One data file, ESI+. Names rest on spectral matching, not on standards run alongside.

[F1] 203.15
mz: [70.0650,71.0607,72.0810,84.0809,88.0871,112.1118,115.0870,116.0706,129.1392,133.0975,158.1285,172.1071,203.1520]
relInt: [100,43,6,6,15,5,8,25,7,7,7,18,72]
label: ["C4H8N+","C3H7N2+","C4H10N+",null,"C3H10N3+",null,"C5H11N2O+ (loss of C3H8N2O)","C5H10NO2+ from *CCCC(N)C(=O)O",null,"C5H13N2O2+ from *NCCCC(N)C(=O)O","C7H16N3O+ (loss of CH3NO)","C7H14N3O2+ (loss of CH5N)","C8H19N4O2+ (precursor)"]
ID: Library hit: Symmetric dimethylarginine; C8H18N4O2; [M+H]+; CN=C(NC)NCCCC(N)C(=O)O. Regioisomers cannot be ruled out by MS2. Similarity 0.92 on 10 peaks. RT = 15.7 min

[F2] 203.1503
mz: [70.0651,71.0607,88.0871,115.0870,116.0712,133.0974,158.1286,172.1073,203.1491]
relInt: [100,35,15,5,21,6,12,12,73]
label: ["C4H8N+","C3H7N2+","C3H10N3+","C5H11N2O+ (loss of C3H8N2O)","C5H10NO2+ (loss of C3H9N3)","C5H13N2O2+ (loss of C3H6N2)","C7H16N3O+ (loss of CH3NO)","C7H14N3O2+ (loss of CH5N)","C8H19N4O2+ (precursor)"]
ID: Putatively Symmetric dimethylarginine (C8H18N4O2, [M+H]+): CN=C(NC)NCCCC(N)C(=O)O The isomer N,N-dimethylarginine (CN(C)C(=N)NCCCC(N)C(=O)O) fits about as well. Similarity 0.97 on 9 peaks. RT = 16.7 min

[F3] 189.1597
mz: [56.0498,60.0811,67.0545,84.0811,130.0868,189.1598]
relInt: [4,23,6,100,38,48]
label: ["C3H6N+","C3H10N+ protonated trimethylamine","C5H7+","C5H10N+","C6H12NO2+ (loss of C3H9N)","C9H21N2O2+ (precursor)"]
ID: [M+H]+ of Nepsilon,nepsilon,nepsilon-trimethyllysine (C9H20N2O2); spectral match. C[N+](C)(C)CCCCC(N)C(=O)[O-]. Belongs to Organic acids and derivatives / Carboxylic acids and derivatives. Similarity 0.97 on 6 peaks. RT = 16.4 min

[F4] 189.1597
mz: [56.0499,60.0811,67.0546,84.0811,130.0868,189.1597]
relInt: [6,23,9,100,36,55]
label: ["C3H6N+","C3H10N+ protonated trimethylamine","C5H7+","C5H10N+","C6H12NO2+ (loss of C3H9N)","C9H21N2O2+ (precursor)"]
ID: Level 2: Nepsilon,nepsilon,nepsilon-trimethyllysine | C9H20N2O2 | [M+H]+ | C[N+](C)(C)CCCCC(N)C(=O)[O-]. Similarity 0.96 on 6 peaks. RT = 16.7 min

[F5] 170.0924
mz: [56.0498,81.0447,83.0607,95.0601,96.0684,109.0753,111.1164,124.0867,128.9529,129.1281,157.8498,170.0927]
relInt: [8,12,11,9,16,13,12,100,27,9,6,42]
label: ["C3H6N+","C4H5N2+ (loss of C3H7NO2)","C4H7N2+ (loss of C3H5NO2)","C5H7N2+ (loss of C2H5NO2)",null,"C6H9N2+ (loss of CH3NO2)",null,"C6H10N3+ (loss of CH2O2)",null,null,null,"C7H12N3O2+ (precursor)"]
ID: [M+H]+ of C7H11N3O2. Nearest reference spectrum 3-methylhistidine, n1cc(CC(N)C(=O)O)n(C)c1; the fit is partial, so an isomer is as likely. Alternative with the same formula: alpha-Methylhistidine (CC(N)(Cc1c[nH]cn1)C(=O)O). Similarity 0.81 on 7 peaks. RT = 16.5 min

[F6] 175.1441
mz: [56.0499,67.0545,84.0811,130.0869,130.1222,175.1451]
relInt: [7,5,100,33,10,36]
label: ["C3H6N+","C5H7+","C5H10N+ (loss of C3H9NO2)","C6H12NO2+ (loss of C2H7N)","C7H16NO+ (loss of CH3NO)","C8H19N2O2+ (precursor)"]
ID: Neutral formula C8H18N2O2 ([M+H]+); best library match N6,N6-Dimethyllysine, SMILES OC(=O)C(N)CCCCN(C)C. Compound class: Organic acids and derivatives > Carboxylic acids and derivatives. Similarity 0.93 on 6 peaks. RT = 16.0 min

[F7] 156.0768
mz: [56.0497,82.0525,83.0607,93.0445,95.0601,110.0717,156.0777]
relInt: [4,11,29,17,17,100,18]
label: ["C3H6N+",null,"C4H7N2+ from *Cc1c[nH]cn1","C5H5N2+ (loss of CH5NO2)","C5H7N2+ (loss of CH3NO2)","C5H8N3+ histidine immonium","C6H10N3O2+ (precursor)"]
ID: Neutral formula C6H9N3O2 ([M+H]+); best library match histidine, SMILES NC(Cc1c[nH]cn1)C(=O)O. (Organic acids and derivatives / Carboxylic acids and derivatives). RT = 15.0 min

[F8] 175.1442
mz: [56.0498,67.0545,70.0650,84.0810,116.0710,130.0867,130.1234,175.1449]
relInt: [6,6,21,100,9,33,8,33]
label: ["C3H6N+","C5H7+",null,"C5H10N+ (loss of C3H9NO2)",null,"C6H12NO2+ (loss of C2H7N)","C7H16NO+ (loss of CH3NO)","C8H19N2O2+ (precursor)"]
ID: Putatively N6,N6-Dimethyllysine (C8H18N2O2, [M+H]+): CN(C)CCCCC(N)C(=O)O. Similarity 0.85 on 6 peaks. RT = 16.3 min

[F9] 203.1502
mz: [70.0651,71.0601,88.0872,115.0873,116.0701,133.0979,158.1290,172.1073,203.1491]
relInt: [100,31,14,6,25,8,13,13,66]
label: ["C4H8N+","C3H7N2+","C3H10N3+","C5H11N2O+ (loss of C3H8N2O)","C5H10NO2+ from *CCCC(N)C(=O)O","C5H13N2O2+ from *NCCCC(N)C(=O)O","C7H16N3O+ (loss of CH3NO)","C7H14N3O2+ (loss of CH5N)","C8H19N4O2+ (precursor)"]
ID: Symmetric dimethylarginine, C8H18N4O2, [M+H]+, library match (level 2). SMILES CN=C(NC)NCCCC(N)C(=O)O. (Organic acids and derivatives > Carboxylic acids and derivatives). RT = 16.2 min

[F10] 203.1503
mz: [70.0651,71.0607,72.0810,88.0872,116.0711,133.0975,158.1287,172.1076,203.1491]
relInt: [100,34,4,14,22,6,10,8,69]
label: ["C4H8N+","C3H7N2+","C4H10N+","C3H10N3+","C5H10NO2+ (loss of C3H9N3)","C5H13N2O2+ (loss of C3H6N2)","C7H16N3O+ (loss of CH3NO)","C7H14N3O2+ (loss of CH5N)","C8H19N4O2+ (precursor)"]
ID: Level 2: Symmetric dimethylarginine | C8H18N4O2 | [M+H]+ | CN=C(NC)NCCCC(N)C(=O)O Alternative with the same formula: N,N-dimethylarginine (CN(C)C(=N)NCCCC(N)C(=O)O). RT = 16.5 min

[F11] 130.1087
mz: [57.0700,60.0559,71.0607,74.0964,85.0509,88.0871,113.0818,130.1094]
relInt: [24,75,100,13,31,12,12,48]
label: [null,null,"C3H7N2+ (loss of CH5N3)",null,null,"C3H10N3+ (loss of CH2N2)","C4H9N4+ (loss of NH3)","C4H12N5+ (precursor)"]
ID: Formula C4H11N5 ([M+H]+), rings plus double bonds: 2. No structure assigned. RT = 15.1 min

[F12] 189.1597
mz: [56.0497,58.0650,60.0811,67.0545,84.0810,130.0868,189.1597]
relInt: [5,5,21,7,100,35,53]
label: ["C3H6N+",null,"C3H10N+ protonated trimethylamine","C5H7+","C5H10N+","C6H12NO2+ (loss of C3H9N)","C9H21N2O2+ (precursor)"]
ID: Putatively Nepsilon,nepsilon,nepsilon-trimethyllysine (C9H20N2O2, [M+H]+): C[N+](C)(C)CCCCC(N)C(=O)[O-] A positional isomer or stereoisomer could give the same spectrum. Belongs to Organic acids and derivatives > Carboxylic acids and derivatives. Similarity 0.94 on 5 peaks. RT = 16.9 min

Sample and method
Species: Homo sapiens
Instrument: Q Exactive
Sample: material: urine; smoking: NonSmoker; extract: chloroform/methanol/water (1:3:1); method: pHILIC, Q Exactive, positive mode MS/MS; clinical group: resistant hypertension patients
Project: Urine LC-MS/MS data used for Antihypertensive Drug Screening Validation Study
